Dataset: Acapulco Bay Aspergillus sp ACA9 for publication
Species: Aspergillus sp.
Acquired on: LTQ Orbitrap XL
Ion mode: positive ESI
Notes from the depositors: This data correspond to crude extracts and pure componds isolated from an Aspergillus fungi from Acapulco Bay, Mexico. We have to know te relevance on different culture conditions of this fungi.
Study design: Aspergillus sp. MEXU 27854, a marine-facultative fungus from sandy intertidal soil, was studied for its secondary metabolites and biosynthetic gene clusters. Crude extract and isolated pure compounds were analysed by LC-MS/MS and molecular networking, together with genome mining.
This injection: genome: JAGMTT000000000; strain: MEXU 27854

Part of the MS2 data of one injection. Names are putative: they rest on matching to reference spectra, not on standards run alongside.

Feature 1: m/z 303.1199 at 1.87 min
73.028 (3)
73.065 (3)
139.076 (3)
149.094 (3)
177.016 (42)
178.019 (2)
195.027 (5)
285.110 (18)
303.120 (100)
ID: C15H20NaO5+; most likely C15H20O5 as [M+Na]+. No structure assigned. Estimated probability 0.98.
Peaks:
- 73.028: C3H5O2+
- 73.065: C4H9O+
- 139.076: C8H11O2+ (loss of C7H9NaO3)
- 149.094: C8H14NaO+ (loss of C7H6O4)
- 177.016: C7H6NaO4+ (loss of C8H14O)
- 195.027: C7H8NaO5+ (loss of C8H12)
- 285.110: C15H18NaO4+ (loss of H2O)
- 303.120: C15H20NaO5+ (precursor)

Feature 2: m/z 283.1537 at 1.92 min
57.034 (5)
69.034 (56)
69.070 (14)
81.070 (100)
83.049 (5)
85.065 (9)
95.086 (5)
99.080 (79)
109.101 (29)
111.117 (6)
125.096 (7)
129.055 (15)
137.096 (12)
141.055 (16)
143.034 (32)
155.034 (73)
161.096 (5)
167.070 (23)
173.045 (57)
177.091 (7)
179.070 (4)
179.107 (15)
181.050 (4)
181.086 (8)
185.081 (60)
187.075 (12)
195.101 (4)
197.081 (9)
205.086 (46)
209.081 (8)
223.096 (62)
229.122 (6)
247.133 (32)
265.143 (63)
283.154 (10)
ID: Ion formula C15H23O5+; adduct and structure open. Estimated probability 1.00.
Peaks:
- 57.034: C3H5O+
- 69.034: C4H5O+
- 69.070: C5H9+
- 81.070: C6H9+
- 83.049: C5H7O+
- 85.065: C5H9O+ (loss of C10H14O4)
- 95.086: C7H11+ (loss of C8H12O5)
- 99.080: C6H11O+ (loss of C9H12O4)
- 109.101: C8H13+ (loss of C7H10O5)
- 111.117: C8H15+ (loss of C7H8O5)
- 125.096: C8H13O+ (loss of C7H10O4)
- 129.055: C6H9O3+ (loss of C9H14O2)
- 137.096: C9H13O+ (loss of C6H10O4)
- 141.055: C7H9O3+ (loss of C8H14O2)
- 143.034: C6H7O4+ (loss of C9H16O)
- 155.034: C7H7O4+ (loss of C8H16O)
- 161.096: C11H13O+ (loss of C4H10O4)
- 167.070: C9H11O3+ (loss of C6H12O2)
- 173.045: C7H9O5+ (loss of C8H14)
- 177.091: C11H13O2+ (loss of C4H10O3)
- 179.070: C10H11O3+ (loss of C5H12O2)
- 179.107: C11H15O2+ (loss of C4H8O3)
- 181.050: C9H9O4+ (loss of C6H14O)
- 181.086: C10H13O3+ (loss of C5H10O2)
- 185.081: C9H13O4+ (loss of C6H10O)
- 187.075: C12H11O2+ (loss of C3H12O3)
- 195.101: C11H15O3+ (loss of C4H8O2)
- 197.081: C10H13O4+ (loss of C5H10O)
- 205.086: C12H13O3+ (loss of C3H10O2)
- 209.081: C11H13O4+ (loss of C4H10O)
- 223.096: C12H15O4+ (loss of C3H8O)
- 229.122: C15H17O2+ (loss of 3 H2O)
- 247.133: C15H19O3+ (loss of 2 H2O)
- 265.143: C15H21O4+ (loss of H2O)
- 283.154: C15H23O5+ (precursor)

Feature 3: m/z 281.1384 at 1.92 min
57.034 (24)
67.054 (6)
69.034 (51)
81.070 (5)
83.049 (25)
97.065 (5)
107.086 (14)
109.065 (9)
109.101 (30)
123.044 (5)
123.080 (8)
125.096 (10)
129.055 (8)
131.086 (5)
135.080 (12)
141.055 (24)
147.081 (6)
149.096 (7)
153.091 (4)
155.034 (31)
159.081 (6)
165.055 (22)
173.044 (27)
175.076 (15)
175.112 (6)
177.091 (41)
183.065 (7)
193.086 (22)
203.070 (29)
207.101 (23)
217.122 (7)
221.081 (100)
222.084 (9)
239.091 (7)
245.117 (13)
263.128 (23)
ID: C15H21O5+; most likely C15H20O5 as [M+H]+. No structure assigned. Estimated probability 0.96.
Structure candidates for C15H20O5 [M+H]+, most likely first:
- CCC=CC=CC1(C)OC(=O)C(C(=O)CC(C)O)=C1O (in silico) (7%)
- CCC=CC=CC1(C)OC(CC(C)O)=C(C(=O)O)C1=O (in silico) (4%)
- not listed (89%)
Peaks:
- 57.034: C3H5O+
- 67.054: C5H7+
- 69.034: C4H5O+
- 81.070: C6H9+
- 83.049: C5H7O+ (loss of C10H14O4)
- 97.065: C6H9O+ (loss of C9H12O4)
- 107.086: C8H11+ (loss of C7H10O5)
- 109.065: C7H9O+ (loss of C8H12O4)
- 109.101: C8H13+ (loss of C7H8O5)
- 123.044: C7H7O2+ (loss of C8H14O3)
- 123.080: C8H11O+ (loss of C7H10O4)
- 125.096: C8H13O+ (loss of C7H8O4)
- 129.055: C6H9O3+ (loss of C9H12O2)
- 131.086: C10H11+ (loss of C5H10O5)
- 135.080: C9H11O+ (loss of C6H10O4)
- 141.055: C7H9O3+ (loss of C8H12O2)
- 147.081: C10H11O+ (loss of C5H10O4)
- 149.096: C10H13O+ (loss of C5H8O4)
- 153.091: C9H13O2+ (loss of C6H8O3)
- 155.034: C7H7O4+ (loss of C8H14O)
- 159.081: C11H11O+ (loss of C4H10O4)
- 165.055: C9H9O3+ (loss of C6H12O2)
- 173.044: C7H9O5+ (loss of C8H12)
- 175.076: C11H11O2+ (loss of C4H10O3)
- 175.112: C12H15O+ (loss of C3H6O4)
- 177.091: C11H13O2+ (loss of C4H8O3)
- 183.065: C9H11O4+ (loss of C6H10O)
- 193.086: C11H13O3+ (loss of C4H8O2)
- 203.070: C12H11O3+ (loss of C3H10O2)
- 207.101: C12H15O3+ (loss of C3H6O2)
- 217.122: C14H17O2+ (loss of CH2O2 + H2O)
- 221.081: C12H13O4+ (loss of C3H8O)
- 239.091: C12H15O5+ (loss of C3H6)
- 245.117: C15H17O3+ (loss of 2 H2O)
- 263.128: C15H19O4+ (loss of H2O)

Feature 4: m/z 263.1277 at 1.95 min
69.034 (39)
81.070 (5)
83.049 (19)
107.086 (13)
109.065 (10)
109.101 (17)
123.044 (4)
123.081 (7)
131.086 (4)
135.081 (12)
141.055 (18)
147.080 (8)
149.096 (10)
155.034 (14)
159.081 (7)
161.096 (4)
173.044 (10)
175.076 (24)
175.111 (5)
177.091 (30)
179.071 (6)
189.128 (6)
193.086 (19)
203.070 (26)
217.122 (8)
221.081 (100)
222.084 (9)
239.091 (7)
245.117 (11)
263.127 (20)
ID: Ion formula C15H19O4+; adduct and structure open. Estimated probability 1.00.
Peaks:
- 69.034: C4H5O+ (loss of C11H14O3)
- 81.070: C6H9+ (loss of C9H10O4)
- 83.049: C5H7O+ (loss of C10H12O3)
- 107.086: C8H11+ (loss of C7H8O4)
- 109.065: C7H9O+ (loss of C8H10O3)
- 109.101: C8H13+ (loss of C7H6O4)
- 123.044: C7H7O2+ (loss of C8H12O2)
- 123.081: C8H11O+ (loss of C7H8O3)
- 131.086: C10H11+ (loss of C5H8O4)
- 135.081: C9H11O+ (loss of C6H8O3)
- 141.055: C7H9O3+ (loss of C8H10O)
- 147.080: C10H11O+ (loss of C5H8O3)
- 149.096: C10H13O+ (loss of C5H6O3)
- 155.034: C7H7O4+ (loss of C8H12)
- 159.081: C11H11O+ (loss of C4H8O3)
- 161.096: C11H13O+ (loss of C4H6O3)
- 175.076: C11H11O2+ (loss of C4H8O2)
- 175.111: C12H15O+ (loss of C3H4O3)
- 177.091: C11H13O2+ (loss of C4H6O2)
- 179.071: C10H11O3+ (loss of C5H8O)
- 189.128: C13H17O+ (loss of C2H2O3)
- 193.086: C11H13O3+ (loss of C4H6O)
- 203.070: C12H11O3+ (loss of C3H8O)
- 217.122: C14H17O2+ (loss of CH2O2)
- 221.081: C12H13O4+ (loss of C3H6)
- 245.117: C15H17O3+ (loss of H2O)
- 263.127: C15H19O4+ (precursor)

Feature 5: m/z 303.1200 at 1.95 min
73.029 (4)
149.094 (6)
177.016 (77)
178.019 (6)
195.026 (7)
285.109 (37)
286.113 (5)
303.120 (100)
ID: C15H20NaO5+; most likely C15H20O5 as [M+Na]+. No structure assigned. Estimated probability 0.98.
Peaks:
- 73.029: C3H5O2+
- 149.094: C8H14NaO+ (loss of C7H6O4)
- 177.016: C7H6NaO4+ (loss of C8H14O)
- 195.026: C7H8NaO5+ (loss of C8H12)
- 285.109: C15H18NaO4+ (loss of H2O)
- 303.120: C15H20NaO5+ (precursor)

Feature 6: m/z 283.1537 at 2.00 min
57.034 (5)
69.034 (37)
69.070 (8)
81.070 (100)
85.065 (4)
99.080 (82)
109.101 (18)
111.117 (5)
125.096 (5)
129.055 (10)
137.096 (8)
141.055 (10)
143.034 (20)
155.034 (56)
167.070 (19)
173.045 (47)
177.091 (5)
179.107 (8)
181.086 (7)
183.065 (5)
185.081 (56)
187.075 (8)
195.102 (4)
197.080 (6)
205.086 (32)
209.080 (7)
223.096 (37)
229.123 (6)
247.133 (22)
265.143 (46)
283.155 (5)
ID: Ion formula C15H23O5+; adduct and structure open. Estimated probability 1.00.
Peaks:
- 57.034: C3H5O+
- 69.034: C4H5O+
- 69.070: C5H9+
- 81.070: C6H9+
- 85.065: C5H9O+ (loss of C10H14O4)
- 99.080: C6H11O+ (loss of C9H12O4)
- 109.101: C8H13+ (loss of C7H10O5)
- 111.117: C8H15+ (loss of C7H8O5)
- 125.096: C8H13O+ (loss of C7H10O4)
- 129.055: C6H9O3+ (loss of C9H14O2)
- 137.096: C9H13O+ (loss of C6H10O4)
- 141.055: C7H9O3+ (loss of C8H14O2)
- 143.034: C6H7O4+ (loss of C9H16O)
- 155.034: C7H7O4+ (loss of C8H16O)
- 167.070: C9H11O3+ (loss of C6H12O2)
- 173.045: C7H9O5+ (loss of C8H14)
- 177.091: C11H13O2+ (loss of C4H10O3)
- 179.107: C11H15O2+ (loss of C4H8O3)
- 181.086: C10H13O3+ (loss of C5H10O2)
- 183.065: C9H11O4+ (loss of C6H12O)
- 185.081: C9H13O4+ (loss of C6H10O)
- 187.075: C12H11O2+ (loss of C3H12O3)
- 195.102: C11H15O3+ (loss of C4H8O2)
- 197.080: C10H13O4+ (loss of C5H10O)
- 205.086: C12H13O3+ (loss of C3H10O2)
- 209.080: C11H13O4+ (loss of C4H10O)
- 223.096: C12H15O4+ (loss of C3H8O)
- 229.123: C15H17O2+ (loss of 3 H2O)
- 247.133: C15H19O3+ (loss of 2 H2O)
- 265.143: C15H21O4+ (loss of H2O)
- 283.155: C15H23O5+ (precursor)

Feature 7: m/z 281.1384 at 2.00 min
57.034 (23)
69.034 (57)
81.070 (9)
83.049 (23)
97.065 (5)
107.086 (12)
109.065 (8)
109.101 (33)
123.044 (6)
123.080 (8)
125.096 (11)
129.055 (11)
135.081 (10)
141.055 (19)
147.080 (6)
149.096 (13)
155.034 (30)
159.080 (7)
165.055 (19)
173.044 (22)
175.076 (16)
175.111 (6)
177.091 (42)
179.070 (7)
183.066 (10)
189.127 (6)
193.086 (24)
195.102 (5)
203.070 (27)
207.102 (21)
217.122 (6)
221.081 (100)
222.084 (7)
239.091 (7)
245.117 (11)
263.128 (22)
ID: C15H21O5+; most likely C15H20O5 as [M+H]+. No structure assigned. Estimated probability 0.96.
Structure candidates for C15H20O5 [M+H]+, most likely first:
- CCC=CC=CC1(C)OC(=O)C(C(=O)CC(C)O)=C1O (in silico) (7%)
- CCC=CC=CC1(C)OC(CC(C)O)=C(C(=O)O)C1=O (in silico) (4%)
- not listed (89%)
Peaks:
- 57.034: C3H5O+
- 69.034: C4H5O+
- 81.070: C6H9+
- 83.049: C5H7O+ (loss of C10H14O4)
- 97.065: C6H9O+ (loss of C9H12O4)
- 107.086: C8H11+ (loss of C7H10O5)
- 109.065: C7H9O+ (loss of C8H12O4)
- 109.101: C8H13+ (loss of C7H8O5)
- 123.044: C7H7O2+ (loss of C8H14O3)
- 123.080: C8H11O+ (loss of C7H10O4)
- 125.096: C8H13O+ (loss of C7H8O4)
- 129.055: C6H9O3+ (loss of C9H12O2)
- 135.081: C9H11O+ (loss of C6H10O4)
- 141.055: C7H9O3+ (loss of C8H12O2)
- 147.080: C10H11O+ (loss of C5H10O4)
- 149.096: C10H13O+ (loss of C5H8O4)
- 155.034: C7H7O4+ (loss of C8H14O)
- 159.080: C11H11O+ (loss of C4H10O4)
- 165.055: C9H9O3+ (loss of C6H12O2)
- 173.044: C7H9O5+ (loss of C8H12)
- 175.076: C11H11O2+ (loss of C4H10O3)
- 175.111: C12H15O+ (loss of C3H6O4)
- 177.091: C11H13O2+ (loss of C4H8O3)
- 179.070: C10H11O3+ (loss of C5H10O2)
- 183.066: C9H11O4+ (loss of C6H10O)
- 189.127: C13H17O+ (loss of C2H4O4)
- 193.086: C11H13O3+ (loss of C4H8O2)
- 195.102: C11H15O3+ (loss of C4H6O2)
- 203.070: C12H11O3+ (loss of C3H10O2)
- 207.102: C12H15O3+ (loss of C3H6O2)
- 217.122: C14H17O2+ (loss of CH2O2 + H2O)
- 221.081: C12H13O4+ (loss of C3H8O)
- 239.091: C12H15O5+ (loss of C3H6)
- 245.117: C15H17O3+ (loss of 2 H2O)
- 263.128: C15H19O4+ (loss of H2O)

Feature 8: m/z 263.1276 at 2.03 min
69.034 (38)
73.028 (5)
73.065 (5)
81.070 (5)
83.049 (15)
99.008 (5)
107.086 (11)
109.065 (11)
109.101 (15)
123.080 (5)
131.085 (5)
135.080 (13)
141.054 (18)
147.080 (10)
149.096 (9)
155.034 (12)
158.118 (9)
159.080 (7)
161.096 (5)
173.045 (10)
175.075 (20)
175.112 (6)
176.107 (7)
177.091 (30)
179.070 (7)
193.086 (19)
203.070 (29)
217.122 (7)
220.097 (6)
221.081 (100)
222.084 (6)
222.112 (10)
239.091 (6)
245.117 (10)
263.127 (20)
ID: Ion formula C15H19O4+; adduct and structure open. Estimated probability 1.00.
Peaks:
- 69.034: C4H5O+ (loss of C11H14O3)
- 73.028: C3H5O2+ (loss of C12H14O2)
- 73.065: C4H9O+ (loss of C11H10O3)
- 81.070: C6H9+ (loss of C9H10O4)
- 83.049: C5H7O+ (loss of C10H12O3)
- 99.008: C4H3O3+ (loss of C11H16O)
- 107.086: C8H11+ (loss of C7H8O4)
- 109.065: C7H9O+ (loss of C8H10O3)
- 109.101: C8H13+ (loss of C7H6O4)
- 123.080: C8H11O+ (loss of C7H8O3)
- 131.085: C10H11+ (loss of C5H8O4)
- 135.080: C9H11O+ (loss of C6H8O3)
- 141.054: C7H9O3+ (loss of C8H10O)
- 147.080: C10H11O+ (loss of C5H8O3)
- 149.096: C10H13O+ (loss of C5H6O3)
- 155.034: C7H7O4+ (loss of C8H12)
- 159.080: C11H11O+ (loss of C4H8O3)
- 161.096: C11H13O+ (loss of C4H6O3)
- 175.075: C11H11O2+ (loss of C4H8O2)
- 175.112: C12H15O+ (loss of C3H4O3)
- 177.091: C11H13O2+ (loss of C4H6O2)
- 179.070: C10H11O3+ (loss of C5H8O)
- 193.086: C11H13O3+ (loss of C4H6O)
- 203.070: C12H11O3+ (loss of C3H8O)
- 217.122: C14H17O2+ (loss of CH2O2)
- 221.081: C12H13O4+ (loss of C3H6)
- 245.117: C15H17O3+ (loss of H2O)
- 263.127: C15H19O4+ (precursor)

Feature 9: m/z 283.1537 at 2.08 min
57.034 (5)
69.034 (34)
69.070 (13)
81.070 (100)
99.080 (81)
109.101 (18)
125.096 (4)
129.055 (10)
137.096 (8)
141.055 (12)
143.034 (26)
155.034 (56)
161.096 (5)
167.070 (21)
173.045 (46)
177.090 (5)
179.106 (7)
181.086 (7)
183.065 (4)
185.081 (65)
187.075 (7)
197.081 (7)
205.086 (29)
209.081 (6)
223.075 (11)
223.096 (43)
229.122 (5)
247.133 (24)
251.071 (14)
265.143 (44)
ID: Ion formula C15H23O5+; adduct and structure open. Estimated probability 1.00.
Peaks:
- 57.034: C3H5O+
- 69.034: C4H5O+
- 69.070: C5H9+
- 81.070: C6H9+
- 99.080: C6H11O+ (loss of C9H12O4)
- 109.101: C8H13+ (loss of C7H10O5)
- 125.096: C8H13O+ (loss of C7H10O4)
- 129.055: C6H9O3+ (loss of C9H14O2)
- 137.096: C9H13O+ (loss of C6H10O4)
- 141.055: C7H9O3+ (loss of C8H14O2)
- 143.034: C6H7O4+ (loss of C9H16O)
- 155.034: C7H7O4+ (loss of C8H16O)
- 161.096: C11H13O+ (loss of C4H10O4)
- 167.070: C9H11O3+ (loss of C6H12O2)
- 173.045: C7H9O5+ (loss of C8H14)
- 177.090: C11H13O2+ (loss of C4H10O3)
- 179.106: C11H15O2+ (loss of C4H8O3)
- 181.086: C10H13O3+ (loss of C5H10O2)
- 183.065: C9H11O4+ (loss of C6H12O)
- 185.081: C9H13O4+ (loss of C6H10O)
- 187.075: C12H11O2+ (loss of C3H12O3)
- 197.081: C10H13O4+ (loss of C5H10O)
- 205.086: C12H13O3+ (loss of C3H10O2)
- 209.081: C11H13O4+ (loss of C4H10O)
- 223.096: C12H15O4+ (loss of C3H8O)
- 229.122: C15H17O2+ (loss of 3 H2O)
- 247.133: C15H19O3+ (loss of 2 H2O)
- 265.143: C15H21O4+ (loss of H2O)

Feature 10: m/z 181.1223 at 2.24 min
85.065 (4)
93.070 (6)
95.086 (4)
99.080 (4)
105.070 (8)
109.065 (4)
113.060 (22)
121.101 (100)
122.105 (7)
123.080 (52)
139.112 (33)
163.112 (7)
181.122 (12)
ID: Ion formula C11H17O2+; adduct and structure open. Estimated probability 1.00.
Peaks:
- 85.065: C5H9O+ (loss of C6H8O)
- 93.070: C7H9+ (loss of C4H8O2)
- 95.086: C7H11+ (loss of C4H6O2)
- 99.080: C6H11O+ (loss of C5H6O)
- 105.070: C8H9+ (loss of C3H8O2)
- 109.065: C7H9O+ (loss of C4H8O)
- 113.060: C6H9O2+ (loss of C5H8)
- 121.101: C9H13+ (loss of C2H4O2)
- 123.080: C8H11O+ (loss of C3H6O)
- 139.112: C9H15O+ (loss of C2H2O)
- 163.112: C11H15O+ (loss of H2O)
- 181.122: C11H17O2+ (precursor)

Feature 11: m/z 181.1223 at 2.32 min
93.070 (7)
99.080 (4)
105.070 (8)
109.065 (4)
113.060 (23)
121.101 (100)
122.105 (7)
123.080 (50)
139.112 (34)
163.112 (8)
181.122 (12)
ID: Ion formula C11H17O2+; adduct and structure open. Estimated probability 1.00.
Peaks:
- 93.070: C7H9+ (loss of C4H8O2)
- 99.080: C6H11O+ (loss of C5H6O)
- 105.070: C8H9+ (loss of C3H8O2)
- 109.065: C7H9O+ (loss of C4H8O)
- 113.060: C6H9O2+ (loss of C5H8)
- 121.101: C9H13+ (loss of C2H4O2)
- 123.080: C8H11O+ (loss of C3H6O)
- 139.112: C9H15O+ (loss of C2H2O)
- 163.112: C11H15O+ (loss of H2O)
- 181.122: C11H17O2+ (precursor)

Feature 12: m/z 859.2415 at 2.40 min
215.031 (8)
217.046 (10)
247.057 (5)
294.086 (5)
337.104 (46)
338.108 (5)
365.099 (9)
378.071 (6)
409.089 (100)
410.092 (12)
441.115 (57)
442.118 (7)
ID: Ion formula C42H44NaO18+; adduct and structure open. Estimated probability 0.94.
Peaks:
- 215.031: C10H8NaO4+
- 217.046: C10H10NaO4+
- 247.057: C11H12NaO5+
- 337.104: C18H18NaO5+
- 365.099: C19H18NaO6+
- 409.089: C20H18NaO8+
- 441.115: C21H22NaO9+

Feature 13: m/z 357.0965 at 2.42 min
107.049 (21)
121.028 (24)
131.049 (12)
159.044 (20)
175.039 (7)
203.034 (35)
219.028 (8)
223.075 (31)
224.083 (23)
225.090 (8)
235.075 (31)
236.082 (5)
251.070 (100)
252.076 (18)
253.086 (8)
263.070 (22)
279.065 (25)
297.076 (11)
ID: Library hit: Butyrolactone II; C19H16O7; [M+H]+; O1C(=O)C(O)=C(c2ccc(O)cc2)C1(Cc1ccc(O)cc1)C(=O)OC. Could also be COC(=O)C1(Cc2ccc(O)cc2)OC(=O)C(=O)C1c1ccc(O)cc1.
Peaks:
- 107.049: C7H7O+
- 121.028: C7H5O2+
- 131.049: C9H7O+
- 159.044: C10H7O2+ (loss of C9H10O5)
- 175.039: C10H7O3+ (loss of C9H10O4)
- 203.034: C11H7O4+ (loss of C8H10O3)
- 219.028: C11H7O5+ (loss of C8H10O2)
- 223.075: C15H11O2+ (loss of C4H6O5)
- 224.083: C15H12O2+•
- 225.090: C15H13O2+ (loss of C4H4O5)
- 235.075: C16H11O2+ (loss of C3H6O5)
- 251.070: C16H11O3+ (loss of C3H6O4)
- 253.086: C16H13O3+ (loss of C3H4O4)
- 263.070: C17H11O3+ (loss of C2H6O4)
- 279.065: C17H11O4+ (loss of C2H6O3)
- 297.076: C17H13O5+ (loss of C2H4O2)

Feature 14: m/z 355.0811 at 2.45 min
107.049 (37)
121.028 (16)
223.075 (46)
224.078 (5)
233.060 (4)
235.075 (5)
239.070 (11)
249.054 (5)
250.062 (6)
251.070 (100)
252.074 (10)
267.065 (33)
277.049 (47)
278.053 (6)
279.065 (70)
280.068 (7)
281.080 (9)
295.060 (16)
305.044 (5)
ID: C19H15O7+; most likely C19H14O7 as [M+H]+. No structure assigned. Estimated probability 0.95.
Peaks:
- 107.049: C7H7O+
- 121.028: C7H5O2+
- 223.075: C15H11O2+ (loss of C4H4O5)
- 233.060: C16H9O2+ (loss of C3H6O5)
- 235.075: C16H11O2+ (loss of C3H4O5)
- 239.070: C15H11O3+ (loss of C4H4O4)
- 249.054: C16H9O3+ (loss of C3H6O4)
- 251.070: C16H11O3+ (loss of C3H4O4)
- 267.065: C16H11O4+ (loss of C3H4O3)
- 277.049: C17H9O4+ (loss of C2H6O3)
- 279.065: C17H11O4+ (loss of C2H4O3)
- 281.080: C17H13O4+ (loss of C2H2O3)
- 295.060: C17H11O5+ (loss of C2H4O2)

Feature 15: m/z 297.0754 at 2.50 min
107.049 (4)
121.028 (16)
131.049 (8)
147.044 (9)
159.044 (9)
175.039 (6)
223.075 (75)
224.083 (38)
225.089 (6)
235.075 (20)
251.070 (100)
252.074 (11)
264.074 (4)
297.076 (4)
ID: Tentative composition C17H13O5+. Estimated probability 0.80.
Peaks:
- 107.049: C7H7O+ (loss of C10H6O4)
- 121.028: C7H5O2+ (loss of C10H8O3)
- 131.049: C9H7O+ (loss of C8H6O4)
- 147.044: C9H7O2+ (loss of C8H6O3)
- 159.044: C10H7O2+ (loss of C7H6O3)
- 175.039: C10H7O3+ (loss of C7H6O2)
- 223.075: C15H11O2+ (loss of C2H2O3)
- 224.083: C15H12O2+•
- 235.075: C16H11O2+ (loss of CH2O3)
- 251.070: C16H11O3+ (loss of CH2O2)
- 297.076: C17H13O5+ (precursor)

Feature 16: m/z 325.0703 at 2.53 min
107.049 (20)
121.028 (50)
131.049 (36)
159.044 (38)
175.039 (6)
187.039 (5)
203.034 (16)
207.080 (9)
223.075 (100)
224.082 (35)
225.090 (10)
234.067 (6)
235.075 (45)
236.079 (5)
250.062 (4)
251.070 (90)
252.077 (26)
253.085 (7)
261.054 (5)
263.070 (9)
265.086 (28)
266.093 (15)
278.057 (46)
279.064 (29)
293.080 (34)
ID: Ion formula C18H13O6+; adduct and structure open. Estimated probability 1.00.
Peaks:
- 107.049: C7H7O+
- 121.028: C7H5O2+
- 131.049: C9H7O+ (loss of C9H6O5)
- 159.044: C10H7O2+ (loss of C8H6O4)
- 175.039: C10H7O3+ (loss of C8H6O3)
- 187.039: C11H7O3+ (loss of C7H6O3)
- 203.034: C11H7O4+ (loss of C7H6O2)
- 207.080: C15H11O+ (loss of C3H2O5)
- 223.075: C15H11O2+ (loss of C3H2O4)
- 224.082: C15H12O2+•
- 225.090: C15H13O2+ (loss of C3O4)
- 235.075: C16H11O2+ (loss of C2H2O4)
- 251.070: C16H11O3+ (loss of C2H2O3)
- 253.085: C16H13O3+ (loss of C2O3)
- 261.054: C17H9O3+ (loss of CH2O2 + H2O)
- 263.070: C17H11O3+ (loss of CH2O3)
- 278.057: C17H10O4+•
- 279.064: C17H11O4+ (loss of CH2O2)

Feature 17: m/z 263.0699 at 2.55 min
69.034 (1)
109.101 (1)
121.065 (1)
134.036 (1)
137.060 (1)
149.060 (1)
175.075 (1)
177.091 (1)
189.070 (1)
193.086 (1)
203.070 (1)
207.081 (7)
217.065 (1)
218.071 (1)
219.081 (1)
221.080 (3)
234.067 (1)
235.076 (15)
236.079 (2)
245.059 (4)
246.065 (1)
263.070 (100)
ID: Ion formula C17H11O3+; adduct and structure open. Estimated probability 1.00.
Peaks:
- 189.070: C15H9+ (loss of C2H2O3)
- 207.081: C15H11O+ (loss of C2O2)
- 217.065: C16H9O+ (loss of CH2O2)
- 219.081: C16H11O+ (loss of CO2)
- 235.076: C16H11O2+ (loss of CO)
- 245.059: C17H9O2+ (loss of H2O)
- 263.070: C17H11O3+ (precursor)

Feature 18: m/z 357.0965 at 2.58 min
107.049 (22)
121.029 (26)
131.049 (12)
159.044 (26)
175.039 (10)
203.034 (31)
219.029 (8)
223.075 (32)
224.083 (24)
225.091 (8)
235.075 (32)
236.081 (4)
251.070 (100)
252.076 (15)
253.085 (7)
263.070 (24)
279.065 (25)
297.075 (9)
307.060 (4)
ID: Putatively Butyrolactone II (C19H16O7, [M+H]+): COC(=O)C1(Cc2ccc(O)cc2)OC(=O)C(O)=C1c1ccc(O)cc1.
Peaks:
- 107.049: C7H7O+ hydroxybenzyl
- 121.029: C7H5O2+
- 131.049: C9H7O+
- 159.044: C10H7O2+ (loss of C9H10O5)
- 175.039: C10H7O3+ (loss of C9H10O4)
- 203.034: C11H7O4+ (loss of C8H10O3)
- 219.029: C11H7O5+ (loss of C8H10O2)
- 223.075: C15H11O2+ (loss of C4H6O5)
- 224.083: C15H12O2+•
- 225.091: C15H13O2+ (loss of C4H4O5)
- 235.075: C16H11O2+ (loss of C3H6O5)
- 251.070: C16H11O3+ (loss of C3H6O4)
- 263.070: C17H11O3+ (loss of C2H6O4)
- 279.065: C17H11O4+ (loss of C2H6O3)
